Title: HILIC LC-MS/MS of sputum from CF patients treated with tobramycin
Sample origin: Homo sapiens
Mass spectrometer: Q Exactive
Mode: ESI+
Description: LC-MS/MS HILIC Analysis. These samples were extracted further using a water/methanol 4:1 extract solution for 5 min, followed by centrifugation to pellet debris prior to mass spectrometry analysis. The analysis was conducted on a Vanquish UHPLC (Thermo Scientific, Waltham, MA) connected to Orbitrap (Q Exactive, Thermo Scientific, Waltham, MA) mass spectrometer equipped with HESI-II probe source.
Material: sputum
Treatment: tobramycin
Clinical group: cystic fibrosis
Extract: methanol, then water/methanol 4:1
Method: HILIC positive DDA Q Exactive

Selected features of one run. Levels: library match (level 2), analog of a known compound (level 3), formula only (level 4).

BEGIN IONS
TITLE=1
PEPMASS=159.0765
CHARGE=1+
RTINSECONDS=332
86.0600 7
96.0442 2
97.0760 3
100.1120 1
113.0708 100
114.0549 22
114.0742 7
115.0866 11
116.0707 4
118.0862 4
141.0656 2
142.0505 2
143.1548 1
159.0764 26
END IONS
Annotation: Composition C6H11N2O3+; not identified further.
Peaks:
m/z 86.0600 C4H8NO+
m/z 113.0708 C5H9N2O+
m/z 114.0549 C5H8NO2+
m/z 115.0866 C5H11N2O+
m/z 116.0707 C5H10NO2+
m/z 159.0764 precursor

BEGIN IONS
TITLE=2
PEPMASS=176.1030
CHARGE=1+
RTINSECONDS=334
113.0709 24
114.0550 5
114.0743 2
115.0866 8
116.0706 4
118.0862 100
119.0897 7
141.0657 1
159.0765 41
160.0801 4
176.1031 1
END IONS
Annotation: Formula C6H13N3O3, ion [M+H]+. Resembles Citrulline (NC(=O)NCCCC(N)C(=O)O) but not peak for peak; possibly an isomer.
Peaks:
m/z 113.0709 C5H9N2O+
m/z 114.0550 C5H8NO2+
m/z 115.0866 C5H11N2O+
m/z 116.0706 C5H10NO2+
m/z 118.0862 C5H12NO2+
m/z 141.0657 C6H9N2O2+
m/z 159.0765 C6H11N2O3+
m/z 176.1031 precursor

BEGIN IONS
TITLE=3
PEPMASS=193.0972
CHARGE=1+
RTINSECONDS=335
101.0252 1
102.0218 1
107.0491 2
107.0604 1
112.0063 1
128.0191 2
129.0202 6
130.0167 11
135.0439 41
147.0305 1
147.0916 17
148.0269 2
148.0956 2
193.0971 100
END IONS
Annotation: Composition C10H13N2O2+; not identified further.
Peaks:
m/z 107.0491 C7H7O+
m/z 135.0439 C8H7O2+
m/z 147.0916 C9H11N2+
m/z 193.0971 precursor

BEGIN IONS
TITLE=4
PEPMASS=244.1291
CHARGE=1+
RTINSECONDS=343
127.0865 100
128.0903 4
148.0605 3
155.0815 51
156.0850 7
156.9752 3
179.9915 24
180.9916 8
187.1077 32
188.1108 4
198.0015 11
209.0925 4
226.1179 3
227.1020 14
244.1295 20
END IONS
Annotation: C10H18N3O4+; most likely C10H17N3O4 as [M+H]+. No structure assigned.
Possible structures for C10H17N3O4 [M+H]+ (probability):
Gly-Pro-Ala, CC(NC(=O)C1CCCN1C(=O)CN)C(=O)O: 0.41
other: 0.59
Peaks:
m/z 127.0865 C6H11N2O+
m/z 155.0815 C7H11N2O2+
m/z 187.1077 C8H15N2O3+
m/z 227.1020 C10H15N2O4+
m/z 244.1295 precursor

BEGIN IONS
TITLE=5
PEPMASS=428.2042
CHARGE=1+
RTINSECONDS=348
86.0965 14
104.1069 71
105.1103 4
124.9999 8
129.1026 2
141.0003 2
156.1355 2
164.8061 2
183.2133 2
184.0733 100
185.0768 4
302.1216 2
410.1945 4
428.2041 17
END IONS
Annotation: Lipid LPC 9:1;O2 (C17H34NO9P, [M+H]+); chains and positions are not fixed.
Peaks:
m/z 86.0965 C5H12N+
m/z 104.1069 C5H14NO+
m/z 124.9999 C2H6O4P+
m/z 184.0733 C5H15NO4P+
m/z 428.2041 precursor

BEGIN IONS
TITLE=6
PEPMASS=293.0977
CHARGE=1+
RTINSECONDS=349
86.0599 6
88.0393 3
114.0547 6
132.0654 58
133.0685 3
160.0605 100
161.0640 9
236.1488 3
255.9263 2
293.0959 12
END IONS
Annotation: EDTA, C10H16N2O8, [M+H]+, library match (level 2). SMILES O=C(O)CN(CCN(CC(=O)O)CC(=O)O)CC(=O)O.
Peaks:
m/z 86.0599 C4H8NO+
m/z 88.0393 C3H6NO2+
m/z 114.0547 C5H8NO2+
m/z 132.0654 C5H10NO3+
m/z 160.0605 C6H10NO4+
m/z 293.0959 precursor

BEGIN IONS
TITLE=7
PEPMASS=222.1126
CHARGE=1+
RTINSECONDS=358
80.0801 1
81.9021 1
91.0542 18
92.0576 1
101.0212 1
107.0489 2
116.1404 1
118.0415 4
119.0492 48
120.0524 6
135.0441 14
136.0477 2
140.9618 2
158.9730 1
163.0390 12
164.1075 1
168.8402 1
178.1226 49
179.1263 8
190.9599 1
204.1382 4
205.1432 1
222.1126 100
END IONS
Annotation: Composition C12H16NO3+; not identified further.
Peaks:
m/z 91.0542 C7H7+
m/z 119.0492 C8H7O+
m/z 135.0441 C8H7O2+
m/z 163.0390 C9H7O3+
m/z 178.1226 C11H16NO+
m/z 222.1126 precursor

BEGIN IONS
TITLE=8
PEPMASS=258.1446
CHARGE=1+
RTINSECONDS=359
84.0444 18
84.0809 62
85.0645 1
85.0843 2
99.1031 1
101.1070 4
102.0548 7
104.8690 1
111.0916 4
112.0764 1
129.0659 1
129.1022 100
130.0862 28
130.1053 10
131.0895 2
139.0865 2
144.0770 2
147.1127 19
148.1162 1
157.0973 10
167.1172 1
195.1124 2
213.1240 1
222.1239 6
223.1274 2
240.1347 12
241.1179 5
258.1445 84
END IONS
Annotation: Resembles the [M+H]+ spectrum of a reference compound (NC(CCCCNC(=O)CCC(N)C(=O)O)C(=O)O, m/z 276.1554); the precursor differs by -H2O. (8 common, 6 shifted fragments) Ion formula C11H20N3O4+. Suggests water lost: an anhydro form, or an in-source dehydration ion of the same compound. The link is tentative.
Peaks:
m/z 84.0444 C4H6NO+
m/z 84.0809 C5H10N+
m/z 101.1070 C5H13N2+
m/z 102.0548 C4H8NO2+
m/z 111.0916 C6H11N2+
m/z 112.0764 C6H10NO+
m/z 129.1022 C6H13N2O+
m/z 130.0862 C6H12NO2+
m/z 147.1127 C6H15N2O2+
m/z 167.1172 C9H15N2O+
m/z 195.1124 C10H15N2O2+
m/z 213.1240 C10H17N2O3+
m/z 240.1347 C11H18N3O3+
m/z 241.1179 C11H17N2O4+
m/z 258.1445 precursor

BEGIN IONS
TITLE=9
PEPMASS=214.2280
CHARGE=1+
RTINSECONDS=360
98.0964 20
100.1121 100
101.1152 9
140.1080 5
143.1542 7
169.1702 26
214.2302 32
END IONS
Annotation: C12H28N3+; most likely C12H27N3 as [M+H]+. No structure assigned.
Peaks:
m/z 98.0964 C6H12N+
m/z 100.1121 C6H14N+
m/z 143.1542 C8H19N2+
m/z 169.1702 C10H21N2+
m/z 214.2302 precursor

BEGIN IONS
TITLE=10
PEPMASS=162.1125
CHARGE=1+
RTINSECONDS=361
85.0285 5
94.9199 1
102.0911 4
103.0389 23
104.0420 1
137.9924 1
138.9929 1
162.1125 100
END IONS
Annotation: Composition C7H16NO3+; not identified further.
Peaks:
m/z 85.0285 C4H5O2+
m/z 102.0911 C5H12NO+
m/z 103.0389 C4H7O3+
m/z 162.1125 precursor

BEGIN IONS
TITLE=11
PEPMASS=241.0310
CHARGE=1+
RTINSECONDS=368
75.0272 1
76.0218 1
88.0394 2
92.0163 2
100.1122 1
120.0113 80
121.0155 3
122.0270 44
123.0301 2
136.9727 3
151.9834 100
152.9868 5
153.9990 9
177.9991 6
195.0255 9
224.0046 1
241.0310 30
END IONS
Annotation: Neutral formula C6H12N2O4S2 ([M+H]+); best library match Cystine, SMILES NC(CSSCC(N)C(=O)O)C(=O)O.
Peaks:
m/z 88.0394 C3H6NO2+
m/z 92.0163 C2H6NOS+
m/z 120.0113 C3H6NO2S+
m/z 122.0270 C3H8NO2S+
m/z 136.9727 C3H5O2S2+
m/z 151.9834 C3H6NO2S2+
m/z 153.9990 C3H8NO2S2+
m/z 177.9991 C5H8NO2S2+
m/z 195.0255 C5H11N2O2S2+
m/z 224.0046 C6H10NO4S2+
m/z 241.0310 precursor

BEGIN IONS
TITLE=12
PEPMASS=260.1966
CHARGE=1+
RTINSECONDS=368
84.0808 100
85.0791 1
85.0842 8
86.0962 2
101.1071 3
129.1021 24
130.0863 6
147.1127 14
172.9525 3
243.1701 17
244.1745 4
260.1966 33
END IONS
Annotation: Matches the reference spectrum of H-Lys-Leu-OH. Formula C12H25N3O3, ion [M+H]+, structure C(CCN)CC(N)C(=O)NC(CC(C)C)C(=O)O. Regioisomers cannot be ruled out by MS2.
Peaks:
m/z 84.0808 C5H10N+
m/z 86.0962 C5H12N+
m/z 101.1071 C5H13N2+
m/z 129.1021 C6H13N2O+
m/z 130.0863 C6H12NO2+
m/z 147.1127 C6H15N2O2+
m/z 243.1701 C12H23N2O3+
m/z 260.1966 precursor

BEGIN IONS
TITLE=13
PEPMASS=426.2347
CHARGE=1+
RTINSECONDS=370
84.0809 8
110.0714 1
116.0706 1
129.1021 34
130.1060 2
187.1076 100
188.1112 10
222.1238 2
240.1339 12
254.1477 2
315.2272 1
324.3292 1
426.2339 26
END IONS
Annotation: C19H32N5O6+; most likely C19H31N5O6 as [M+H]+. No structure assigned.
Possible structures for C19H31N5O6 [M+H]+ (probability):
CC(NC(=O)C1CCCN1C(=O)C(CCCCN)NC(=O)C1CCC(=O)N1)C(=O)O (in silico): 0.20
other: 0.80
Peaks:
m/z 84.0809 C5H10N+
m/z 129.1021 C6H13N2O+
m/z 187.1076 C8H15N2O3+
m/z 240.1339 C11H18N3O3+
m/z 426.2339 precursor

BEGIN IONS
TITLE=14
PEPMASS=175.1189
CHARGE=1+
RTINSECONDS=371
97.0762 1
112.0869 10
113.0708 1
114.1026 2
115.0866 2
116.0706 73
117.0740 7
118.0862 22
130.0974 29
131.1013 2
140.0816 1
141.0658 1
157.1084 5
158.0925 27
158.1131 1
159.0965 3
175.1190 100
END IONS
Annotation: Composition C6H15N4O2+; not identified further. Class: Carboxylic acids and derivatives.
Peaks:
m/z 112.0869 C5H10N3+
m/z 116.0706 C5H10NO2+
m/z 118.0862 C5H12NO2+
m/z 130.0974 C5H12N3O+
m/z 157.1084 C6H13N4O+
m/z 158.0925 C6H12N3O2+
m/z 175.1190 precursor

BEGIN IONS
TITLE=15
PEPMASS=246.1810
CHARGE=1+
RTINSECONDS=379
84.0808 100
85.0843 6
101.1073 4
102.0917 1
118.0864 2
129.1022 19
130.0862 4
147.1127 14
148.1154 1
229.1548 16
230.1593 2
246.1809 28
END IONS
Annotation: C11H24N3O3+; most likely C11H23N3O3 as [M+H]+. No structure assigned.
Possible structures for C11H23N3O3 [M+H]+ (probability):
Lysylvaline, CC(C)C(NC(=O)C(N)CCCCN)C(=O)O: 0.30
Valyllysine, CC(C)C(N)C(=O)NC(CCCCN)C(=O)O: 0.05
other: 0.65
Peaks:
m/z 84.0808 C5H10N+
m/z 101.1073 C5H13N2+
m/z 129.1022 C6H13N2O+
m/z 130.0862 C6H12NO2+
m/z 147.1127 C6H15N2O2+
m/z 229.1548 C11H21N2O3+
m/z 246.1809 precursor

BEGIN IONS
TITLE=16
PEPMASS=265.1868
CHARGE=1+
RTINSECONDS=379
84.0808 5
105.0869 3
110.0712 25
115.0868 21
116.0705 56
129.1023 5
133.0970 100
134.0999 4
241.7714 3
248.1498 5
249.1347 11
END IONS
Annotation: Composition C10H25N4O4+; not identified further. Class: Carboxylic acids and derivatives.
Peaks:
m/z 84.0808 C5H10N+
m/z 110.0712 C5H8N3+
m/z 115.0868 C5H11N2O+
m/z 116.0705 C5H10NO2+
m/z 129.1023 C6H13N2O+
m/z 133.0970 C5H13N2O2+

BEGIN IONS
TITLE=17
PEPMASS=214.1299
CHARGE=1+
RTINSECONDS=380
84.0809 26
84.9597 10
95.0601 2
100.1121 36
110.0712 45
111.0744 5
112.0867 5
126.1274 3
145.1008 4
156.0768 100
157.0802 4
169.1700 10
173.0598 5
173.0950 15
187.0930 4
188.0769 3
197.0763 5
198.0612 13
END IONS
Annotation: Composition C8H16N5O2+; not identified further. This ion alone may not settle the call.
Peaks:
m/z 84.0809 C5H10N+
m/z 100.1121 C6H14N+
m/z 110.0712 C5H8N3+
m/z 112.0867 C5H10N3+
m/z 156.0768 C6H10N3O2+

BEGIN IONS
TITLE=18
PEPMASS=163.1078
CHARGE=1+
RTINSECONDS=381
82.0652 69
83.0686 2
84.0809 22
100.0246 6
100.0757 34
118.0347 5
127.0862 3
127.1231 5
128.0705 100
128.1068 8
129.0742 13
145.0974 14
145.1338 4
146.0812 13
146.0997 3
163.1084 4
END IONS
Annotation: C6H15N2O3+; most likely C6H14N2O3 as [M+H]+. No structure assigned. Class: Carboxylic acids and derivatives.
Possible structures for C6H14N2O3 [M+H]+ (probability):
5-hydroxylysine, NCC(O)CCC(N)C(=O)O: 0.31
2,6-diamino-6-hydroxyhexanoic acid, NC(O)CCCC(N)C(=O)O: 0.15
3-hydroxylysine, NCCCC(O)C(N)C(=O)O: 0.04
2,5-diamino-2-hydroxyhexanoic acid, CC(N)CCC(N)(O)C(=O)O: 0.03
other: 0.47
Peaks:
m/z 82.0652 C5H8N+
m/z 84.0809 C5H10N+
m/z 100.0757 C5H10NO+
m/z 128.0705 C6H10NO2+
m/z 145.0974 C6H13N2O2+
m/z 146.0812 C6H12NO3+
m/z 163.1084 precursor
